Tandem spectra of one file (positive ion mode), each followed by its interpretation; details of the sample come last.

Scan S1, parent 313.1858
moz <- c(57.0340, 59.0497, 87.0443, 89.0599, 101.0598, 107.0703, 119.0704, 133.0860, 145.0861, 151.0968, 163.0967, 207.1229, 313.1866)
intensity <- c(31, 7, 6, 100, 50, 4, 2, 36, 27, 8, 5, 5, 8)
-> C13H29O8+; most likely C13H28O8 as [M+H]+. No structure assigned. Class: Glycerolipids. Eluted at 0.9 min.
Annotated peaks: 57.0340: C3H5O+ | 59.0497: C3H7O+ | 87.0443: C4H7O2+ | 89.0599: C4H9O2+ | 101.0598: C5H9O2+ | 107.0703: C4H11O3+ | 133.0860: C6H13O3+ | 145.0861: C7H13O3+ | 151.0968: C6H15O4+ | 163.0967: C7H15O4+ | 207.1229: C9H19O5+ | 313.1866: C13H29O8+ precursor
Candidates for C13H28O8 [M+H]+, with the chance of each: OCCOCCOCCOCC(O)COCCOCCO (in silico) (0.13) | OCCOCCOCCOCC(CO)OCCOCCO (0.08) | OCCOCCOCC(COCCO)OCCOCCO (0.04) | pentaerythritol ethoxylate (3/4 EO/OH), OCCOCC(COCCO)(COCCO)COCCO (0.03) | not listed (0.72)

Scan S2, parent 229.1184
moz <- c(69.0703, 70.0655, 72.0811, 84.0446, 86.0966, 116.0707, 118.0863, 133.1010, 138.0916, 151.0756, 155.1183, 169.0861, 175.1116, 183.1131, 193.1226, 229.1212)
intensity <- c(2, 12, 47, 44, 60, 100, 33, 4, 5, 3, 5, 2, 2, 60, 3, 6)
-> C10H17N2O4+; most likely C10H16N2O4 as [M+H]+. No structure assigned. Eluted at 0.9 min.
Annotated peaks: 70.0655: C4H8N+ | 72.0811: C4H10N+ | 84.0446: C4H6NO+ | 86.0966: C5H12N+ | 116.0707: C5H10NO2+ | 118.0863: C5H12NO2+ | 138.0916: C8H12NO+ loss of C2H5NO3 | 155.1183: C8H15N2O+ loss of C2H2O3 | 183.1131: C9H15N2O2+ loss of CH2O2 | 229.1212: C10H17N2O4+ precursor
Candidates for C10H16N2O4 [M+H]+, with the chance of each: Pyroglutamylvaline, CC(C)C(NC(=O)C1CCC(=O)N1)C(=O)O (0.24) | Hydroxyprolyl-Proline, O=C(O)C1CCCN1C(=O)C1CC(O)CN1 (0.03) | CC(C)C(N)C(=O)N1C(=O)CCC1C(=O)O (0.03) | not listed (0.70)

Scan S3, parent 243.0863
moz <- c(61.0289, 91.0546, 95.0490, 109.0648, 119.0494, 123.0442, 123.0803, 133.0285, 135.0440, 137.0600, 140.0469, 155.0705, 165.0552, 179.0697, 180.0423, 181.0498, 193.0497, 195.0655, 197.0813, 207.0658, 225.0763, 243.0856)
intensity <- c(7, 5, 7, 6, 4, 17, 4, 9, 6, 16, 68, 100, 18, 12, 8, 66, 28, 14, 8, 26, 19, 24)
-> C11H15O6+; most likely C11H14O6 as [M+H]+. No structure assigned. Class: Organooxygen compounds. Eluted at 0.9 min.
Annotated peaks: 61.0289: C2H5O2+ | 91.0546: C7H7+ | 95.0490: C6H7O+ | 109.0648: C7H9O+ | 119.0494: C8H7O+ | 123.0442: C7H7O2+ | 133.0285: C8H5O2+ | 135.0440: C8H7O2+ | 137.0600: C8H9O2+ | 140.0469: C7H8O3+• | 155.0705: C8H11O3+ loss of C3H4O3 | 165.0552: C9H9O3+ loss of C2H6O3 | 179.0697: C10H11O3+ loss of CH2O2 + H2O | 181.0498: C9H9O4+ loss of C2H6O2 | 193.0497: C10H9O4+ loss of CH6O2 | 195.0655: C10H11O4+ loss of CH4O2 | 197.0813: C10H13O4+ loss of CH2O2 | 207.0658: C11H11O4+ loss of 2 H2O | 225.0763: C11H13O5+ loss of H2O | 243.0856: C11H15O6+ precursor
Candidates for C11H14O6 [M+H]+, with the chance of each: 2,3-dihydroxy-1-(4-hydroxy-3,5-dimethoxyphenyl)propan-1-one, COc1cc(C(=O)C(O)CO)cc(OC)c1O (0.48) | methyl 2-hydroxy-2-(4-hydroxy-3,5-dimethoxyphenyl)acetate, COC(=O)C(O)c1cc(OC)c(O)c(OC)c1 (0.04) | not listed (0.48)

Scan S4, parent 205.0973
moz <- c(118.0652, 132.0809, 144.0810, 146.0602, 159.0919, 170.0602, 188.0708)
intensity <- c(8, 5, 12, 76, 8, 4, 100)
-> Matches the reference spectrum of Tryptophan. Formula C11H12N2O2, ion [M+H]+, structure NC(Cc1c[nH]c2ccccc12)C(=O)O. Could also be O=C(O)CNCc1c[nH]c2ccccc12. (Indoles and derivatives). Eluted at 1.0 min.
Annotated peaks: 118.0652: C8H8N+ loss of C3H5NO2 | 132.0809: C9H10N+ loss of C2H3NO2 | 144.0810: C10H10N+ loss of CH3NO2 | 146.0602: C9H8NO+ loss of C2H5NO | 159.0919: C10H11N2+ loss of CH2O2 | 170.0602: C11H8NO+ loss of H2O + NH3 | 188.0708: C11H10NO2+ loss of NH3

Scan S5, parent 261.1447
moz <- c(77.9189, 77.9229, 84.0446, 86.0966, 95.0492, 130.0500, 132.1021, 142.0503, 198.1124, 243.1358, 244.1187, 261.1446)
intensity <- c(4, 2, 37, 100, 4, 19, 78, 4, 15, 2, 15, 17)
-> Putatively gamma-Glutamylleucine (C11H20N2O5, [M+H]+): C(N)(CCC(O)=NC(CC(C)C)C(=O)O)C(=O)O Stereochemistry is not determined. (Organic acids and derivatives > Carboxylic acids and derivatives). Eluted at 1.1 min.
Annotated peaks: 84.0446: C4H6NO+ | 86.0966: C5H12N+ | 130.0500: C5H8NO3+ | 132.1021: C6H14NO2+ | 142.0503: C6H8NO3+ | 198.1124: C10H16NO3+ loss of CH5NO2 | 244.1187: C11H18NO5+ loss of NH3 | 261.1446: C11H21N2O5+ precursor

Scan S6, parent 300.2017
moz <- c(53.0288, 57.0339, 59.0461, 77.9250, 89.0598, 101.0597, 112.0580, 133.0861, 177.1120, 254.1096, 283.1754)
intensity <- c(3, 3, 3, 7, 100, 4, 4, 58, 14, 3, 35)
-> [M+NH4]+ of C12H26O7: Hexaethylene glycol, OCCOCCOCCOCCOCCOCCO. Class: Organooxygen compounds. Eluted at 1.1 min.
Annotated peaks: 89.0598: C4H9O2+ from *CCOCCO | 101.0597: C5H9O2+ | 133.0861: C6H13O3+ from *CCOCCOCCO | 283.1754: C12H27O7+ loss of NH3
Candidates for C12H26O7 [M+NH4]+, with the chance of each: Hexaethylene glycol, OCCOCCOCCOCCOCCOCCO (0.93) | not listed (0.07)

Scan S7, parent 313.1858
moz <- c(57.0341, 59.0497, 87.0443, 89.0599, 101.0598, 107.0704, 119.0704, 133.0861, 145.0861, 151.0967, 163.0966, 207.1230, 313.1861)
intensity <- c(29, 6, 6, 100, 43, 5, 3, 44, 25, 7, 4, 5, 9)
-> C13H29O8+; most likely C13H28O8 as [M+H]+. No structure assigned. Class: Glycerolipids. Eluted at 1.1 min.
Annotated peaks: 57.0341: C3H5O+ | 59.0497: C3H7O+ | 87.0443: C4H7O2+ | 89.0599: C4H9O2+ | 101.0598: C5H9O2+ | 107.0704: C4H11O3+ | 133.0861: C6H13O3+ | 145.0861: C7H13O3+ | 151.0967: C6H15O4+ | 163.0966: C7H15O4+ | 207.1230: C9H19O5+ | 313.1861: C13H29O8+ precursor
Candidates for C13H28O8 [M+H]+, with the chance of each: OCCOCCOCCOCC(O)COCCOCCO (in silico) (0.13) | OCCOCCOCCOCC(CO)OCCOCCO (0.08) | OCCOCCOCC(COCCO)OCCOCCO (0.04) | pentaerythritol ethoxylate (3/4 EO/OH), OCCOCC(COCCO)(COCCO)COCCO (0.03) | not listed (0.72)

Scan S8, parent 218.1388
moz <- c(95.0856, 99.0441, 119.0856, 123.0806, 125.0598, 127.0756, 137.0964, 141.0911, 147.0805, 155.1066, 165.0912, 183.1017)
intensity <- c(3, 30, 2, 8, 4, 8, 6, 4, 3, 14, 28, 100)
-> C10H20NO4+; most likely C10H16O4 as [M+NH4]+. No structure assigned. Eluted at 1.2 min.
Annotated peaks: 99.0441: C5H7O2+ | 123.0806: C8H11O+ loss of C2H9NO3 | 125.0598: C7H9O2+ loss of C3H11NO2 | 127.0756: C7H11O2+ loss of C3H9NO2 | 137.0964: C9H13O+ loss of CH7NO3 | 155.1066: C9H15O2+ loss of CH5NO2 | 165.0912: C10H13O2+ loss of 2 H2O + NH3 | 183.1017: C10H15O3+ loss of H2O + NH3
Candidates for C10H16O4 [M+NH4]+, with the chance of each: 6,9-dioxo-decanoic acid, CC(=O)CCC(=O)CCCCC(=O)O (0.22) | not listed (0.78)

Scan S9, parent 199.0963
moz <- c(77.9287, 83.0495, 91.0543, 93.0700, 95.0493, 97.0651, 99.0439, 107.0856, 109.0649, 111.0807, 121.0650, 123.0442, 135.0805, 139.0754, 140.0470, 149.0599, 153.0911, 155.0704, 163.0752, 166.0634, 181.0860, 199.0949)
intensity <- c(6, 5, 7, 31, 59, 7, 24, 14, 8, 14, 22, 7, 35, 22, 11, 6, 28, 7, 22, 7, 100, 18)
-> C10H15O4+; most likely C10H14O4 as [M+H]+. No structure assigned. Eluted at 1.2 min.
Annotated peaks: 83.0495: C5H7O+ | 91.0543: C7H7+ | 93.0700: C7H9+ | 95.0493: C6H7O+ | 97.0651: C6H9O+ | 99.0439: C5H7O2+ | 107.0856: C8H11+ loss of C2H4O4 | 109.0649: C7H9O+ loss of C3H6O3 | 111.0807: C7H11O+ loss of C3H4O3 | 121.0650: C8H9O+ loss of C2H6O3 | 123.0442: C7H7O2+ loss of C3H8O2 | 135.0805: C9H11O+ loss of CH2O2 + H2O | 139.0754: C8H11O2+ loss of C2H4O2 | 140.0470: C7H8O3+• | 149.0599: C9H9O2+ loss of CH6O2 | 153.0911: C9H13O2+ loss of CH2O2 | 155.0704: C8H11O3+ loss of C2H4O | 163.0752: C10H11O2+ loss of 2 H2O | 181.0860: C10H13O3+ loss of H2O | 199.0949: C10H15O4+ precursor

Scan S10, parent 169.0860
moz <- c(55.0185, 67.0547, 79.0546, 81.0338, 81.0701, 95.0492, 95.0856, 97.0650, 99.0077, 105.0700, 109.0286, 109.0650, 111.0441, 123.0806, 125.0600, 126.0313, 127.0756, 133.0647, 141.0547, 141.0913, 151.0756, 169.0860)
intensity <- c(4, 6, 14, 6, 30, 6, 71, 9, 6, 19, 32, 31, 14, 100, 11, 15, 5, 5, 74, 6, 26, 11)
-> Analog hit: Terrein | CCCC1CC(=O)C(=O)C1=O | [M+H]+ | delta +14.0157 | +CH2. Formula C9H12O3, [M+H]+. The scaffold is a hypothesis. Eluted at 1.3 min.
Annotated peaks: 55.0185: C3H3O+ | 67.0547: C5H7+ | 79.0546: C6H7+ loss of C3H6O3 | 81.0338: C5H5O+ loss of C4H8O2 | 81.0701: C6H9+ loss of C3H4O3 | 95.0492: C6H7O+ loss of C3H6O2 | 95.0856: C7H11+ loss of C2H2O3 | 97.0650: C6H9O+ loss of C3H4O2 | 99.0077: C4H3O3+ loss of C5H10 | 105.0700: C8H9+ loss of CH2O2 + H2O | 109.0286: C6H5O2+ loss of C3H8O | 109.0650: C7H9O+ loss of C2H4O2 | 111.0441: C6H7O2+ loss of C3H6O | 123.0806: C8H11O+ loss of CH2O2 | 125.0600: C7H9O2+ loss of C2H4O | 127.0756: C7H11O2+ loss of C2H2O | 133.0647: C9H9O+ loss of 2 H2O | 141.0913: C8H13O2+ loss of CO | 151.0756: C9H11O2+ loss of H2O | 169.0860: C9H13O3+ precursor

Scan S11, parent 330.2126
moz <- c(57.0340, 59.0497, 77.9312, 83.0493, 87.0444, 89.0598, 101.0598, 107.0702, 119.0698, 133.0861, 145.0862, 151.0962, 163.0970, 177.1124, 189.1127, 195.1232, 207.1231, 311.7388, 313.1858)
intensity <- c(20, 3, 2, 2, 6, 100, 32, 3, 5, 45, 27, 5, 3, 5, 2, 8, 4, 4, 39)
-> C13H32NO8+; most likely C13H28O8 as [M+NH4]+. No structure assigned. Class: Glycerolipids. Eluted at 1.3 min.
Annotated peaks: 57.0340: C3H5O+ | 87.0444: C4H7O2+ | 89.0598: C4H9O2+ | 101.0598: C5H9O2+ | 119.0698: C5H11O3+ | 133.0861: C6H13O3+ | 145.0862: C7H13O3+ | 151.0962: C6H15O4+ | 177.1124: C8H17O4+ | 195.1232: C8H19O5+ | 313.1858: C13H29O8+ loss of NH3
Candidates for C13H28O8 [M+NH4]+, with the chance of each: OCCOCCOCCOCC(O)COCCOCCO (in silico) (0.07) | OCCOCCOCCOCCOCC(O)COCCO (in silico) (0.04) | pentaerythritol ethoxylate (3/4 EO/OH), OCCOCC(COCCO)(COCCO)COCCO (0.03) | not listed (0.86)

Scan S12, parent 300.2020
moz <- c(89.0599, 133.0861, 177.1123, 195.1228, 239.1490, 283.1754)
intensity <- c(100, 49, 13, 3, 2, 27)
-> [M+NH4]+ of C12H26O7: Hexaethylene glycol, OCCOCCOCCOCCOCCOCCO. Class: Organooxygen compounds. Eluted at 1.4 min.
Annotated peaks: 89.0599: C4H9O2+ from *CCOCCO | 133.0861: C6H13O3+ from *CCOCCOCCO | 283.1754: C12H27O7+ loss of NH3
Candidates for C12H26O7 [M+NH4]+, with the chance of each: Hexaethylene glycol, OCCOCCOCCOCCOCCOCCO (0.95) | not listed (0.05)

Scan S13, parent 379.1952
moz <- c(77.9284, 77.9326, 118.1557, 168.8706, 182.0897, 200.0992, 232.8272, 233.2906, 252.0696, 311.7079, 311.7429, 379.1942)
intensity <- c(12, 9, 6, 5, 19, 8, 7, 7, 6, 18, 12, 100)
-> Not annotated. Eluted at 1.4 min.

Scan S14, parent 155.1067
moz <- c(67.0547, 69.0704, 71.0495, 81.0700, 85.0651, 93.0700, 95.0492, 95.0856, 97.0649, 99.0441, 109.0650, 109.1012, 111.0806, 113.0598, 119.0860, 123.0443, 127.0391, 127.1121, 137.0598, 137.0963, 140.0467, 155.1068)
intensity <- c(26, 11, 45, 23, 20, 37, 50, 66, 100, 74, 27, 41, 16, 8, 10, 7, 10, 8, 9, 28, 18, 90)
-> The ion is C9H15O2+. Eluted at 1.4 min.
Annotated peaks: 67.0547: C5H7+ loss of C4H8O2 | 69.0704: C5H9+ loss of C4H6O2 | 71.0495: C4H7O+ loss of C5H8O | 81.0700: C6H9+ loss of C3H6O2 | 85.0651: C5H9O+ loss of C4H6O | 93.0700: C7H9+ loss of C2H6O2 | 95.0492: C6H7O+ loss of C3H8O | 95.0856: C7H11+ loss of C2H4O2 | 97.0649: C6H9O+ loss of C3H6O | 99.0441: C5H7O2+ loss of C4H8 | 109.0650: C7H9O+ loss of C2H6O | 109.1012: C8H13+ loss of CH2O2 | 111.0806: C7H11O+ loss of C2H4O | 113.0598: C6H9O2+ loss of C3H6 | 119.0860: C9H11+ loss of 2 H2O | 127.1121: C8H15O+ loss of CO | 137.0963: C9H13O+ loss of H2O | 155.1068: C9H15O2+ precursor

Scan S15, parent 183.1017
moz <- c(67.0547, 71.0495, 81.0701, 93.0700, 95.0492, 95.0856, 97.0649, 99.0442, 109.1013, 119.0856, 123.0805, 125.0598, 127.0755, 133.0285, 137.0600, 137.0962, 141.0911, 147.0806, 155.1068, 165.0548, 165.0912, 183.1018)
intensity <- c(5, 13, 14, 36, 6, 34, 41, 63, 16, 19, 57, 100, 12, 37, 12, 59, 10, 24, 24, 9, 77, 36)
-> The ion is C10H15O3+. Eluted at 1.4 min.
Annotated peaks: 67.0547: C5H7+ | 71.0495: C4H7O+ | 81.0701: C6H9+ | 93.0700: C7H9+ loss of C3H6O3 | 95.0492: C6H7O+ loss of C4H8O2 | 95.0856: C7H11+ loss of C3H4O3 | 97.0649: C6H9O+ loss of C4H6O2 | 99.0442: C5H7O2+ loss of C5H8O | 109.1013: C8H13+ loss of C2H2O3 | 119.0856: C9H11+ loss of CH2O2 + H2O | 123.0805: C8H11O+ loss of C2H4O2 | 125.0598: C7H9O2+ loss of C3H6O | 127.0755: C7H11O2+ loss of C3H4O | 137.0600: C8H9O2+ loss of C2H6O | 137.0962: C9H13O+ loss of CH2O2 | 141.0911: C8H13O2+ loss of C2H2O | 147.0806: C10H11O+ loss of 2 H2O | 155.1068: C9H15O2+ loss of CO | 165.0912: C10H13O2+ loss of H2O | 183.1018: C10H15O3+ precursor

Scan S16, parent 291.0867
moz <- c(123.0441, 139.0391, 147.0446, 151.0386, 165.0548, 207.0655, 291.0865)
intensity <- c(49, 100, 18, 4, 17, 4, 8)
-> Level 2: epicatechin | C15H14O6 | [M+H]+ | C1c2c(O)cc(O)cc2OC(c2ccc(O)c(O)c2)C1O The spectrum does not separate it from 3`,4,4`,5,7-Pentahydroxyflavan (Oc1cc(O)c2c(c1)OC(c1ccc(O)c(O)c1)CC2O). Eluted at 1.5 min.
Annotated peaks: 123.0441: C7H7O2+ | 139.0391: C7H7O3+ | 147.0446: C9H7O2+ | 151.0386: C8H7O3+ | 165.0548: C9H9O3+ | 207.0655: C11H11O4+ loss of C4H4O2 | 291.0865: C15H15O6+ precursor

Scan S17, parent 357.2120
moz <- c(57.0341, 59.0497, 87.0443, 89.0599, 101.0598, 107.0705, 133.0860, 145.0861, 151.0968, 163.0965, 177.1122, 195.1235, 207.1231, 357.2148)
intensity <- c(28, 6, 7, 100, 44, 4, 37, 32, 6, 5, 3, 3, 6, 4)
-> C15H33O9+; most likely C15H32O9 as [M+H]+. No structure assigned. Class: Glycerolipids. Eluted at 1.6 min.
Annotated peaks: 57.0341: C3H5O+ | 59.0497: C3H7O+ | 87.0443: C4H7O2+ | 89.0599: C4H9O2+ | 101.0598: C5H9O2+ | 133.0860: C6H13O3+ | 145.0861: C7H13O3+ | 151.0968: C6H15O4+ | 163.0965: C7H15O4+ | 207.1231: C9H19O5+ | 357.2148: C15H33O9+ precursor
Candidates for C15H32O9 [M+H]+, with the chance of each: 1,3-bis[2-[2-(2-hydroxyethoxy)ethoxy]ethoxy]propan-2-ol, OCCOCCOCCOCC(O)COCCOCCOCCO (0.10) | OCCOCCOCCOCCOCC(O)COCCOCCO (in silico) (0.07) | not listed (0.83)

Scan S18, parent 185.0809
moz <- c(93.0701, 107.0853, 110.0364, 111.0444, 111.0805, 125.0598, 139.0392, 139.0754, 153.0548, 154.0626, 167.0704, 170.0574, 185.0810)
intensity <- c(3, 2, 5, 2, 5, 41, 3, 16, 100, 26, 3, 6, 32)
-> Putatively 3,4,5-Trimethoxyphenol (C9H12O4, [M+H]+): c1c(O)cc(OC)c(OC)c1OC. (Benzenoids / Phenols). Eluted at 1.6 min.
Annotated peaks: 111.0444: C6H7O2+ loss of C3H6O2 | 125.0598: C7H9O2+ loss of C2H4O2 | 139.0392: C7H7O3+ loss of C2H6O | 153.0548: C8H9O3+ loss of CH4O | 154.0626: C8H10O3+• | 185.0810: C9H13O4+ precursor

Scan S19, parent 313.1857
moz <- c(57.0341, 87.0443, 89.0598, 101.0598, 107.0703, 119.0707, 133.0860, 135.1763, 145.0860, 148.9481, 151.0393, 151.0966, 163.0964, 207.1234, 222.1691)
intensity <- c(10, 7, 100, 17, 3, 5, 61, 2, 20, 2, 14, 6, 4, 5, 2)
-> C13H29O8+; most likely C13H28O8 as [M+H]+. No structure assigned. Class: Glycerolipids. Eluted at 1.7 min.
Annotated peaks: 57.0341: C3H5O+ | 87.0443: C4H7O2+ | 89.0598: C4H9O2+ | 101.0598: C5H9O2+ | 119.0707: C5H11O3+ | 133.0860: C6H13O3+ | 145.0860: C7H13O3+ | 151.0393: C8H7O3+ | 151.0966: C6H15O4+ | 207.1234: C9H19O5+
Candidates for C13H28O8 [M+H]+, with the chance of each: OCCOCCOCCOCC(O)COCCOCCO (in silico) (0.13) | OCCOCCOCCOCC(CO)OCCOCCO (0.08) | OCCOCCOCC(COCCO)OCCOCCO (0.04) | pentaerythritol ethoxylate (3/4 EO/OH), OCCOCC(COCCO)(COCCO)COCCO (0.03) | not listed (0.72)

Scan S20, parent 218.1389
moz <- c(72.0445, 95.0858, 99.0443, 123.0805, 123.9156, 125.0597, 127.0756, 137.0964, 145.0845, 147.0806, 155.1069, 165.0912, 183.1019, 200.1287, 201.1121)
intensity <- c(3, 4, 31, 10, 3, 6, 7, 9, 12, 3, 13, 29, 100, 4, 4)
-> The ion is C10H20NO4+. Eluted at 1.7 min.
Annotated peaks: 95.0858: C7H11+ | 99.0443: C5H7O2+ | 123.0805: C8H11O+ loss of C2H9NO3 | 125.0597: C7H9O2+ loss of C3H11NO2 | 127.0756: C7H11O2+ loss of C3H9NO2 | 137.0964: C9H13O+ loss of CH7NO3 | 155.1069: C9H15O2+ loss of CH5NO2 | 165.0912: C10H13O2+ loss of 2 H2O + NH3 | 183.1019: C10H15O3+ loss of H2O + NH3 | 200.1287: C10H18NO3+ loss of H2O

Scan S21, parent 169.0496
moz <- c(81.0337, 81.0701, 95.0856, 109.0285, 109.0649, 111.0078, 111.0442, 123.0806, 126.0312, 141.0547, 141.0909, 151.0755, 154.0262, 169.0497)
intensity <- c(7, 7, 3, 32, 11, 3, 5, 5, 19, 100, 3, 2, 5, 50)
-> The ion is C8H9O4+. Eluted at 1.8 min.
Annotated peaks: 81.0337: C5H5O+ loss of C3H4O3 | 81.0701: C6H9+ loss of C2O4 | 109.0285: C6H5O2+ loss of C2H4O2 | 111.0442: C6H7O2+ loss of C2H2O2 | 126.0312: C6H6O3+• | 141.0547: C7H9O3+ loss of CO | 169.0497: C8H9O4+ precursor

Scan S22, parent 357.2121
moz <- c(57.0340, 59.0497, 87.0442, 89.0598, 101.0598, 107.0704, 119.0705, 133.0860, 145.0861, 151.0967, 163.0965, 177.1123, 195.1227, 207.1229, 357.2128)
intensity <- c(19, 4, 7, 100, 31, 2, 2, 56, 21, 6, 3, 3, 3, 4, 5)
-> C15H33O9+; most likely C15H32O9 as [M+H]+. No structure assigned. Class: Glycerolipids. Eluted at 1.8 min.
Annotated peaks: 57.0340: C3H5O+ | 87.0442: C4H7O2+ | 89.0598: C4H9O2+ | 101.0598: C5H9O2+ | 133.0860: C6H13O3+ | 145.0861: C7H13O3+ | 151.0967: C6H15O4+ | 357.2128: C15H33O9+ precursor
Candidates for C15H32O9 [M+H]+, with the chance of each: 1,3-bis[2-[2-(2-hydroxyethoxy)ethoxy]ethoxy]propan-2-ol, OCCOCCOCCOCC(O)COCCOCCOCCO (0.10) | OCCOCCOCCOCCOCC(O)COCCOCCO (in silico) (0.07) | not listed (0.83)

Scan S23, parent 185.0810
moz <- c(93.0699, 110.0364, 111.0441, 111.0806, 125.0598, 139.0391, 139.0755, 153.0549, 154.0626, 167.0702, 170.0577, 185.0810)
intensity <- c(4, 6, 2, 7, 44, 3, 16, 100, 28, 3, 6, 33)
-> [M+H]+ of 3,4,5-Trimethoxyphenol (C9H12O4); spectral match. COc1cc(O)cc(OC)c1OC. Class: Benzenoids > Phenols. Eluted at 1.9 min.
Annotated peaks: 111.0441: C6H7O2+ loss of C3H6O2 | 125.0598: C7H9O2+ loss of C2H4O2 | 139.0391: C7H7O3+ loss of C2H6O | 153.0549: C8H9O3+ loss of CH4O | 154.0626: C8H10O3+• | 185.0810: C9H13O4+ precursor

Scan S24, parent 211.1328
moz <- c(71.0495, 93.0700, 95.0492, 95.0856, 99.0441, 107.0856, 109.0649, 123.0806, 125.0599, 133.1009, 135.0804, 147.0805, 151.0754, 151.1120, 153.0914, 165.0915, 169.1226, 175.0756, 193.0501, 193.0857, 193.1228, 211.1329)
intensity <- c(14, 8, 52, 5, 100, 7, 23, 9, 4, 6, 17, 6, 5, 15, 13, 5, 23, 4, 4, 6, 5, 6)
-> The ion is C12H19O3+. Eluted at 1.9 min.
Annotated peaks: 71.0495: C4H7O+ | 93.0700: C7H9+ | 95.0492: C6H7O+ | 95.0856: C7H11+ | 99.0441: C5H7O2+ | 107.0856: C8H11+ | 109.0649: C7H9O+ | 123.0806: C8H11O+ loss of C4H8O2 | 125.0599: C7H9O2+ loss of C5H10O | 133.1009: C10H13+ loss of C2H6O3 | 135.0804: C9H11O+ loss of C3H8O2 | 147.0805: C10H11O+ loss of C2H8O2 | 151.0754: C9H11O2+ loss of C3H8O | 151.1120: C10H15O+ loss of C2H4O2 | 153.0914: C9H13O2+ loss of C3H6O | 165.0915: C10H13O2+ loss of C2H6O | 169.1226: C10H17O2+ loss of C2H2O | 193.1228: C12H17O2+ loss of H2O | 211.1329: C12H19O3+ precursor

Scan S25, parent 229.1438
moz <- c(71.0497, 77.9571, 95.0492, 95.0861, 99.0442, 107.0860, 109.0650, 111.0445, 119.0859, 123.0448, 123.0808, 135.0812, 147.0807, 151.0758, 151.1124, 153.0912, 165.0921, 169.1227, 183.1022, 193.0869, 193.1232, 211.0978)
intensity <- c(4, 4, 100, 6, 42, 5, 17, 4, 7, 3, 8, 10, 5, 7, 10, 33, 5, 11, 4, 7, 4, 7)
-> C12H21O4+; most likely C12H20O4 as [M+H]+. No structure assigned. Eluted at 1.9 min.
Annotated peaks: 71.0497: C4H7O+ | 95.0492: C6H7O+ | 95.0861: C7H11+ | 99.0442: C5H7O2+ | 107.0860: C8H11+ | 109.0650: C7H9O+ | 119.0859: C9H11+ | 123.0808: C8H11O+ | 135.0812: C9H11O+ loss of C3H10O3 | 147.0807: C10H11O+ loss of C2H10O3 | 151.0758: C9H11O2+ loss of C3H10O2 | 151.1124: C10H15O+ loss of C2H6O3 | 153.0912: C9H13O2+ loss of C3H8O2 | 165.0921: C10H13O2+ loss of C2H8O2 | 169.1227: C10H17O2+ loss of C2H4O2

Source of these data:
Organism or sample type: Homo sapiens
Acquired on: Q Exactive
Study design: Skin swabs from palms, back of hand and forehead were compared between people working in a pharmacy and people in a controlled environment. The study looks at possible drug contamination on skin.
Material: skin swab
Study: Pharm vs Control Skin study
